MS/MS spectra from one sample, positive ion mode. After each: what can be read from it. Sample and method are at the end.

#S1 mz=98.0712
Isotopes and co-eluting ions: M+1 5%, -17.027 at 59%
54.0338 999 C3H4N+ (CH4N2 lost)
56.0494 26
57.0447 274 C2H5N2+ (C2H3N lost)
57.0698 16
58.0525 33
59.0603 15
70.0651 11
71.0604 17
81.0447 876 C4H5N2+ (NH3 lost)
81.0698 25
98.0713 362 precursor
Interpretation: Ion formula C4H8N3+; adduct and structure open. tR 0.5 min. CE 35.

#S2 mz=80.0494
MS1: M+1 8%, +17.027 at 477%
53.0386 109 C4H5+ (HCN lost)
60.0745 13
62.0887 30
70.9305 10
80.0494 999 precursor
Interpretation: Ion formula C5H6N+; adduct and structure open. tR 0.2 min. CE 35.

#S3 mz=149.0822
54.0338 96 C3H4N+ (C4H5N3 lost)
65.0385 59 C5H5+ (C2H4N4 lost)
67.0290 804 C3H3N2+ (C4H6N2 lost)
67.0416 107
68.0493 100 C4H6N+ (C3H3N3 lost)
79.0291 60 C4H3N2+ (C3H6N2 lost)
79.0542 98
80.0496 54 C5H6N+ (C2H3N3 lost)
81.0446 243 C4H5N2+ (C3H4N2 lost)
91.0542 128
93.0698 174
95.0490 96
95.0604 82 C5H7N2+ (C2H2N2 lost)
105.0448 54 C6H5N2+ (CH4N2 lost)
105.0699 77
107.0603 165 C6H7N2+ (CH2N2 lost)
107.0855 128
108.0556 288 C5H6N3+ (C2H3N lost)
108.0642 46
108.0682 206 C6H8N2+•
109.0637 71
121.0395 52
121.0647 130
121.1011 81
122.0713 542 C6H8N3+ (HCN lost)
132.0557 86 C7H6N3+ (NH3 lost)
140.0818 138
149.0824 999 precursor
Interpretation: Ion formula C7H9N4+; adduct and structure open. tR 0.4 min. CE 35.

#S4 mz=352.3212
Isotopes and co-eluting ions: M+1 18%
67.0541 207 C5H7+
69.0698 88 C5H9+
71.0855 76 C5H11+
81.0698 477 C6H9+
83.0855 154 C6H11+
91.0543 77 C7H7+
93.0697 114 C7H9+
95.0854 563 C7H11+
96.9952 130
97.0647 105 C6H9O+
97.1011 88 C7H13+
109.0648 96 C7H9O+
109.1011 403 C8H13+
121.1009 94 C9H13+
123.0804 166 C8H11O+
123.1167 164 C9H15+
135.1168 92 C10H15+
141.0914 101 C8H13O2+
169.0857 147
245.8928 89
267.9510 153
269.8924 376
270.8929 90
285.9625 85
309.9623 202
317.2845 97 C22H37O+ (H2O + NH3 lost)
335.2952 999 C22H39O2+ (NH3 lost)
352.3219 281 precursor
Interpretation: Ion formula C22H42NO2+; adduct and structure open. tR 0.3 min. CE 35.

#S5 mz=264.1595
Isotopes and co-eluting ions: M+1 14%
70.0650 32
88.0756 242 C4H10NO+
91.0542 11
109.0647 46 C7H9O+
121.0647 172 C8H9O+
128.1069 195 C7H14NO+
136.0620 11
149.0962 999 C10H13O+
159.0804 18
177.0910 76 C11H13O2+ (C4H9NO lost)
177.8944 20
200.9106 24
222.0000 10
264.1598 660 precursor
Interpretation: Ion formula C15H22NO3+; adduct and structure open. Class: Organooxygen compounds. tR 0.5 min. CE 35.

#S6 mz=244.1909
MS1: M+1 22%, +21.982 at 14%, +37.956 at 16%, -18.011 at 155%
55.0544 270 C4H7+
62.0600 120 C2H8NO+
69.0700 264 C5H9+
70.0650 129 C4H8N+
74.9607 132
79.0544 182 C6H7+
81.0698 333 C6H9+
83.0855 320 C6H11+
93.0698 242 C7H9+
95.0855 320 C7H11+
97.0650 133 C6H9O+
97.1015 280 C7H13+
107.0855 210 C8H11+
121.1016 193 C9H13+
123.0806 221 C8H11O+
128.1073 133 C7H14NO+
135.1167 163 C10H15+
149.1331 163 C11H17+ (C2H9NO3 lost)
150.0372 125
163.1482 296 C12H19+ (CH7NO3 lost)
180.1749 548 C12H22N+ (CH2O2 + H2O lost)
202.1441 121 C10H20NO3+ (C3H6 lost)
208.1699 298 C13H22NO+ (2 H2O lost)
226.1808 999 C13H24NO2+ (H2O lost)
Interpretation: Ion C13H26NO3+, likely [M+H]+ of C13H25NO3; structure open. Class: Fatty Acyls. tR 0.2 min. CE 35.
Possible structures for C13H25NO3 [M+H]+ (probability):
- 13-amino-13-oxotridecanoic acid, NC(=O)CCCCCCCCCCCC(=O)O (in silico), p=21%
- other, p=79%

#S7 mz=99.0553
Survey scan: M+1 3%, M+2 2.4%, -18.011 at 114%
52.8966 11
53.0387 13
54.0338 74 C3H4N+ (CH3NO lost)
55.0179 16 C3H3O+ (CH4N2 lost)
55.0372 72
55.0542 87
56.0495 145 C3H6N+ (HNCO lost)
57.0447 88 C2H5N2+ (C2H2O lost)
58.0287 81 C2H4NO+ (C2H3N lost)
58.0482 17
58.0651 38
69.0447 17 C3H5N2+ (CH2O lost)
70.0652 22
71.0603 305 C3H7N2+ (CO lost)
72.0444 123 C3H6NO+ (HCN lost)
81.0447 58 C4H5N2+ (H2O lost)
81.0699 28
82.0287 24 C4H4NO+ (NH3 lost)
82.0481 168
82.0651 115
95.0706 11
99.0553 999 precursor
Interpretation: Ion C4H7N2O+, likely [M+H]+ of C4H6N2O; structure open. tR 0.3 min. CE 35.

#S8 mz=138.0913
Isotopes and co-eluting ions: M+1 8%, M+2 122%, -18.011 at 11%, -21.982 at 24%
56.0495 19 C3H6N+ (C5H6O lost)
65.0386 7 C5H5+ (C3H7NO lost)
69.0447 12
79.0542 16 C6H7+ (C2H5NO lost)
80.0495 11 C5H6N+ (C3H6O lost)
82.0651 12 C5H8N+ (C3H4O lost)
91.0542 17 C7H7+ (CH5NO lost)
92.0496 9 C6H6N+ (C2H6O lost)
93.0698 39 C7H9+ (CH3NO lost)
94.0651 37 C6H8N+ (C2H4O lost)
95.0491 16 C6H7O+ (C2H5N lost)
95.0603 16
95.0729 44
96.0444 10 C5H6NO+ (C3H6 lost)
96.0556 16
96.0808 24 C6H10N+ (C2H2O lost)
97.0397 9
97.0760 16
105.0447 7
108.0807 19 C7H10N+ (CH2O lost)
110.0600 26 C6H8NO+ (C2H4 lost)
110.0716 10
110.0964 22 C7H12N+ (CO lost)
111.0554 18
120.0808 50 C8H10N+ (H2O lost)
121.0887 92 C8H11N+•
123.0680 14 C7H9NO+•
138.0914 999 precursor
Interpretation: Ion formula C8H12NO+; adduct and structure open. tR 0.4 min. CE 35.

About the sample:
Sample origin: Homo sapiens
Acquired on: Thermo Orbitrap Fusion Lumos Tribrid
Run details: clinical group: leukemia; method: HILIC positive mode; material: pre-infusion CD19 CAR-T cells; outcome: Long term responders; sample source: CAR-T cells
Title: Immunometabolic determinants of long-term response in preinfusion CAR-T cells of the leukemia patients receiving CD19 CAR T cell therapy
